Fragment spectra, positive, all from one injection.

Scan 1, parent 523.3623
very strong: 97.1012 [C7H13+] / 125.0962 [C8H13O+] / 227.1280 [C12H19O4+] | strong: 55.0547 [C4H7+] / 57.0704 [C4H9+] / 67.0546 [C5H7+] / 69.0702 [C5H9+] / 81.0701 [C6H9+] / 83.0857 [C6H11+] / 95.0855 [C7H11+] / 107.0855 [C8H11+] / 109.1012 [C8H13+] / 135.1174 [C10H15+] / 153.1274 [C10H17O+] / 183.1384 [C11H19O2+] / 189.1117 [C9H17O4+] / 279.2318 [C18H31O2+] / 523.3630 [C30H51O7+ precursor] | medium: 93.0701 [C7H9+] / 123.1171 [C9H15+] / 169.1222 [C10H17O2+] / 251.2366 [C17H31O+]
Annotation: Level 4: C30H51O7+. Observed at 7.3 min.

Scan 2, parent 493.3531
very strong: 83.0856 [C6H11+] | strong: 55.0547 [C4H7+] / 67.0546 [C5H7+] / 81.0700 [C6H9+] / 95.0855 [C7H11+] / 109.1013 [C8H13+] / 111.0805 [C7H11O+] / 175.0966 [C8H15O4+] | medium: 69.0703 [C5H9+] / 93.0701 [C7H9+] / 133.1012 [C10H13+] / 157.0855 [C8H13O3+] / 213.1119 [C11H17O4+] / 231.1222 [C11H19O5+] | weak: 57.0703 [C4H9+] / 79.0546 [C6H7+] / 97.0648 [C6H9O+] / 97.1010 [C7H13+] / 105.0700 [C8H9+] / 121.1011 [C9H13+] / 135.1170 [C10H15+] / 137.0594 [C8H9O2+]
Annotation: The ion is C29H49O6+. Class: Glycerolipids. Observed at 6.8 min.

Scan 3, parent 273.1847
very strong: 273.1849 [C18H25O2+ precursor] | medium: 81.0701 [C6H9+] / 227.1793 [C17H23+] / 255.2109 | weak: 93.0702 [C7H9+] / 95.0854 [C7H11+] / 107.0860 [C8H11+] / 109.1011 [C8H13+] / 119.0857 [C9H11+] / 131.0854 [C10H11+] / 145.1014 [C11H13+] / 147.1164 [C11H15+] / 157.1005 [C12H13+] / 159.1163 [C12H15+] / 171.1174 [C13H15+] / 187.1122 [C13H15O+] / 189.1272 [C13H17O+] / 199.1481 [C15H19+] / 213.1641 [C16H21+] / 227.1432 [C16H19O+] / 255.1750 [C18H23O+] / 258.1622 [C17H22O2+•]
Annotation: The ion is C18H25O2+. Observed at 6.9 min.

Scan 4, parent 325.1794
very strong: 131.0490 [C9H7O+] / 325.1794 [C21H25O3+ precursor] | medium: 103.0543 [C8H7+] / 233.8996 / 261.8941 | weak: 57.0702 / 71.0858 [C5H11+] / 95.0854 [C7H11+] / 105.0697 [C8H9+] / 116.9718 / 121.1010 [C9H13+] / 129.0703 / 173.0601 [C11H9O2+] / 184.8893 / 197.1171 [C11H17O3+] / 243.8840
Annotation: The ion is C21H25O3+. Observed at 7.2 min.

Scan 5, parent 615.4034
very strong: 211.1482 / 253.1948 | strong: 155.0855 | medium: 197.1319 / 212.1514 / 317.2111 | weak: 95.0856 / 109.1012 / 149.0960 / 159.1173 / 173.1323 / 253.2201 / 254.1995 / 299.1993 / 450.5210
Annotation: Not annotated. Observed at 7.6 min.

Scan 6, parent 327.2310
very strong: 327.2316 [C22H31O2+ precursor] | strong: 245.1527 [C16H21O2+] / 263.8911 | medium: 81.0702 [C6H9+] / 95.0162 / 121.1014 [C9H13+] / 173.1330 [C13H17+] / 257.1545 [C17H21O2+] / 281.2266 [C21H29+] | weak: 69.9648 / 95.0859 [C7H11+] / 107.0857 [C8H11+] / 109.1014 [C8H13+] / 112.9051 / 119.0860 [C9H11+] / 131.0859 [C10H11+] / 147.1169 [C11H15+] / 159.1173 [C12H15+] / 175.1485 [C13H19+] / 185.1319 [C14H17+]
Annotation: The ion is C22H31O2+. Observed at 7.1 min.

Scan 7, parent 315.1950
very strong: 187.1117 [C13H15O+] | strong: 315.1954 [C20H27O3+ precursor] | medium: 269.1896 [C19H25O+] | weak: 123.1166 / 131.0854 [C10H11+] / 145.0649 [C10H9O+] / 147.0806 [C10H11O+] / 149.0958 / 171.0801 [C12H11O+] / 173.0960 [C12H13O+] / 188.1154 / 199.1116 [C14H15O+] / 209.1326 [C16H17+] / 213.1273 [C15H17O+] / 227.1433 [C16H19O+] / 251.1794 [C19H23+] / 297.1849
Annotation: Putatively 1,4a-dimethyl-9-oxo-7-propan-2-yl-3,4,10,10a-tetrahydro-2H-phenanthrene-1-carboxylic acid (C20H26O3, [M+H]+): CC(C)c1ccc2c(c1)C(=O)CC1C(C)(C(=O)O)CCCC21C No standard was run, so an isomer is possible. Observed at 7.3 min.

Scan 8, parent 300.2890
very strong: 62.0605 [C2H8NO+] | medium: 109.1012 [C8H13+] / 133.1011 [C10H13+] / 255.2107 / 300.2897 [C18H38NO2+ precursor] | weak: 57.0704 [C4H9+] / 69.0704 / 71.0859 [C5H11+] / 81.0700 [C6H9+] / 85.1011 / 95.0855 [C7H11+] / 121.1012 [C9H13+] / 123.1168 [C9H15+] / 145.1011 / 147.1167 [C11H15+] / 159.1168 / 173.1328 / 193.1219 / 199.1480 / 253.1944 / 254.1992 / 283.2628 [C18H35O2+]
Annotation: Fragments are those of a N-acylethanolamine. Mass fits NAE 16:0, C18H37NO2, as [M+H]+. The spectrum gives chain length, not branching or attachment site. Observed at 7.3 min.

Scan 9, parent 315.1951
very strong: 187.1118 [C13H15O+] / 315.1952 [C20H27O3+ precursor] | strong: 269.1897 [C19H25O+] | medium: 109.1011 [C8H13+] / 131.0855 [C10H11+] / 133.1010 [C10H13+] / 173.1327 [C13H17+] / 199.1121 [C14H15O+] / 213.1274 [C15H17O+] / 227.1436 [C16H19O+] / 255.2104 / 297.1835 | weak: 95.0854 / 123.1171 / 147.0806 [C10H11O+] / 147.1169 [C11H15+] / 149.0962 [C10H13O+] / 159.1167 [C12H15+] / 171.0802 [C12H11O+] / 188.1153 / 199.1483 / 251.1800 [C19H23+]
Annotation: Tentative: 1,4a-dimethyl-9-oxo-7-propan-2-yl-3,4,10,10a-tetrahydro-2H-phenanthrene-1-carboxylic acid (C20H26O3, [M+H]+), CC(C)c1ccc2c(c1)C(=O)CC1C(C)(C(=O)O)CCCC21C, or a close isomer. Observed at 6.8 min.

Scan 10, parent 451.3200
very strong: 171.1168 [C13H15+] | medium: 109.1013 [C8H13+] / 253.1957 [C19H25+] / 299.2007 [C20H27O2+] | weak: 81.0701 [C6H9+] / 83.0859 / 93.0701 / 95.0859 [C7H11+] / 110.0977 / 119.0855 / 119.9485 / 135.1168 [C10H15+] / 145.1015 [C11H13+] / 153.1284 / 157.1007 / 172.1203 / 183.1169 [C14H15+] / 238.1715
Annotation: Ion formula probably C30H43O3+. Observed at 7.3 min.

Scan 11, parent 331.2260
very strong: 331.2267 [C21H31O3+ precursor] | strong: 161.1325 [C12H17+] / 189.1274 [C13H17O+] | medium: 93.0699 [C7H9+] / 105.0698 [C8H9+] / 119.0856 [C9H11+] / 147.0806 [C10H11O+] / 147.1171 [C11H15+] / 285.1843 [C19H25O2+] | weak: 81.0701 [C6H9+] / 95.0855 [C7H11+] / 107.0853 [C8H11+] / 109.1012 [C8H13+] / 133.1012 [C10H13+] / 145.1012 [C11H13+] / 161.0961 [C11H13O+] / 163.1117 [C11H15O+] / 171.1169 [C13H15+] / 173.1327 [C13H17+] / 203.1067 [C13H15O2+] / 243.2108 [C18H27+] / 285.2205 [C20H29O+]
Annotation: The ion is C21H31O3+. Observed at 6.8 min.

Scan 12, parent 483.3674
very strong: 97.1012 [C7H13+] / 125.0961 [C8H13O+] / 189.1119 [C9H17O4+] | strong: 55.0546 [C4H7+] / 57.0704 [C4H9+] / 67.0546 [C5H7+] / 71.0858 [C5H11+] / 83.0858 [C6H11+] / 95.0854 [C7H11+] / 483.3686 [C28H51O6+ precursor] | medium: 69.0702 [C5H9+] / 79.0545 [C6H7+] / 81.0700 [C6H9+] / 85.1014 [C6H13+] / 107.0854 [C8H11+] / 109.1013 [C8H13+] / 227.1280 [C12H19O4+] | weak: 93.0698 [C7H9+] / 123.1167 [C9H15+] / 135.0802 [C9H11O+] / 171.1017 [C9H15O3+] / 187.1120 [C13H15O+]
Annotation: Formula only (level 4): C28H50O6, [M+H]+. Observed at 6.9 min.

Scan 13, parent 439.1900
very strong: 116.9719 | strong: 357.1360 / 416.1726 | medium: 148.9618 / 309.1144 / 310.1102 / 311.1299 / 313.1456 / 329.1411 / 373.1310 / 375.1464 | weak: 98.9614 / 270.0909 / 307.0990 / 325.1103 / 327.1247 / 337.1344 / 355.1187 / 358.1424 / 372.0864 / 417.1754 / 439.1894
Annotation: Unknown. Observed at 7.0 min.

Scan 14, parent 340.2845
very strong: 340.2849 [C20H38NO3+ precursor] | strong: 60.0448 [C2H6NO+] / 280.2632 [C18H34NO+] / 298.2731 [C18H36NO2+] | medium: 69.0703 [C5H9+] / 81.0700 [C6H9+] / 83.0859 [C6H11+] / 95.0855 [C7H11+] / 97.1011 [C7H13+] / 109.1011 [C8H13+] / 142.1591 [C9H20N+] | weak: 55.0546 [C4H7+] / 67.0546 [C5H7+] / 93.0700 [C7H9+] / 107.0852 [C8H11+] / 111.1168 [C8H15+] / 123.1165 [C9H15+] / 133.1015 [C10H13+] / 137.0964 [C9H13O+] / 172.1331 [C9H18NO2+] / 245.2272 [C18H29+] / 299.2772
Annotation: The ion is C20H38NO3+. Observed at 7.3 min.

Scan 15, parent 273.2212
very strong: 273.2208 [C19H29O+ precursor] | strong: 163.1121 [C11H15O+] | medium: 255.2104 [C19H27+] | weak: 69.0703 [C5H9+] / 81.0703 [C6H9+] / 88.0754 / 93.0696 [C7H9+] / 95.0856 [C7H11+] / 107.0855 [C8H11+] / 109.0651 [C7H9O+] / 109.1011 [C8H13+] / 123.0805 [C8H11O+] / 123.1167 [C9H15+] / 135.1171 [C10H15+] / 147.1172 [C11H15+] / 161.1326 [C12H17+] / 173.1329 [C13H17+] / 199.1479 [C15H19+] / 213.1638 [C16H21+] / 217.1591 [C15H21O+] / 227.1431
Annotation: The ion is C19H29O+. Observed at 7.5 min.

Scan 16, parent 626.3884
very strong: 109.1013 [C8H13+] / 383.2431 [C21H35O6+] / 437.2532 [C24H37O7+] | strong: 67.0546 [C5H7+] / 135.1167 [C10H15+] / 163.1121 [C11H15O+] / 227.1272 [C12H19O4+] | medium: 81.0703 [C6H9+] / 93.0700 [C7H9+] / 95.0856 [C7H11+] / 107.0856 [C8H11+] / 145.1022 / 173.1175 [C9H17O3+] | weak: 79.0544 [C6H7+] / 119.0856 [C9H11+] / 133.1021 [C10H13+] / 137.0963 [C9H13O+] / 187.1120 [C13H15O+] / 387.0354 / 393.6579 / 507.1125 / 520.8041
Annotation: Likely formula C33H52O10 ([M+NH4]+, ion C33H56NO10+). Observed at 6.8 min.

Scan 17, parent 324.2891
very strong: 62.0605 [C2H8NO+] | medium: 67.0545 [C5H7+] / 81.0700 [C6H9+] / 95.0856 [C7H11+] / 109.1012 [C8H13+] / 184.8892 | weak: 55.0545 [C4H7+] / 55.9040 / 57.0703 [C4H9+] / 69.0701 [C5H9+] / 71.0858 [C5H11+] / 83.0857 [C6H11+] / 89.1193 / 93.0702 [C7H9+] / 107.0850 [C8H11+] / 121.1012 [C9H13+] / 139.9830 / 290.3530 / 324.2917 [C20H38NO2+ precursor]
Annotation: [M+H]+ of NAE 18:2, C20H37NO2. Observed at 7.0 min.

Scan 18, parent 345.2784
very strong: 125.0960 [C8H13O+] | medium: 69.0338 [C4H5O+] / 81.0698 [C6H9+] / 95.0857 [C7H11+] / 109.1011 [C8H13+] / 121.1011 [C9H13+] | weak: 69.0702 [C5H9+] / 91.9095 / 93.0701 [C7H9+] / 99.0436 / 107.0857 [C8H11+] / 119.0854 [C9H11+] / 123.0806 [C8H11O+] / 123.1166 [C9H15+] / 133.1009 [C10H13+] / 135.1171 [C10H15+] / 161.1328 / 203.1799 [C15H23+] / 209.0773 / 217.1973 / 327.2685 / 345.2792 [C23H37O2+ precursor]
Annotation: The ion is C23H37O2+. Observed at 6.7 min.
Possible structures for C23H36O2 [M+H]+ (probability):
  2,6,10,14-tetramethyl-18-oxononadeca-2,6,10,14-tetraenal, CC(=O)CCC=C(C)CCC=C(C)CCC=C(C)CCC=C(C)C=O: 12%
  not listed: 88%

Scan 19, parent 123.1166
very strong: 81.0701 [C6H9+] | strong: 123.1168 [C9H15+ precursor] | medium: 67.0546 [C5H7+] / 79.0181 / 88.0232 / 95.0856 [C7H11+] | weak: 56.9653 / 57.0704 [C4H9+] / 70.0128 / 79.0544 [C6H7+] / 82.0734
Annotation: The ion is C9H15+. Observed at 7.5 min.

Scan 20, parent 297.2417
very strong: 81.0701 [C6H9+] / 95.0855 [C7H11+] / 169.1224 [C10H17O2+] | strong: 57.0704 [C4H9+] / 67.0546 [C5H7+] / 109.1012 [C8H13+] / 121.1012 [C9H13+] / 123.1168 [C9H15+] / 145.1014 [C11H13+] / 279.2316 [C18H31O2+] | medium: 69.0702 [C5H9+] / 71.0858 [C5H11+] / 83.0857 [C6H11+] / 93.0700 [C7H9+] / 97.1012 [C7H13+] / 107.0856 [C8H11+] / 127.1117 [C8H15O+] / 135.1168 [C10H15+] / 233.2265 [C17H29+] / 243.2105 [C18H27+] / 251.1795 / 261.2218 [C18H29O+]
Annotation: The ion is C18H33O3+. Observed at 6.8 min.

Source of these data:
Acquired on: Q Exactive
Preparation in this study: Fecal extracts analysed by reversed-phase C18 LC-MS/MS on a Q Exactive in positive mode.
Run type: medium control
Project: ONR Primary - Rat - fecal
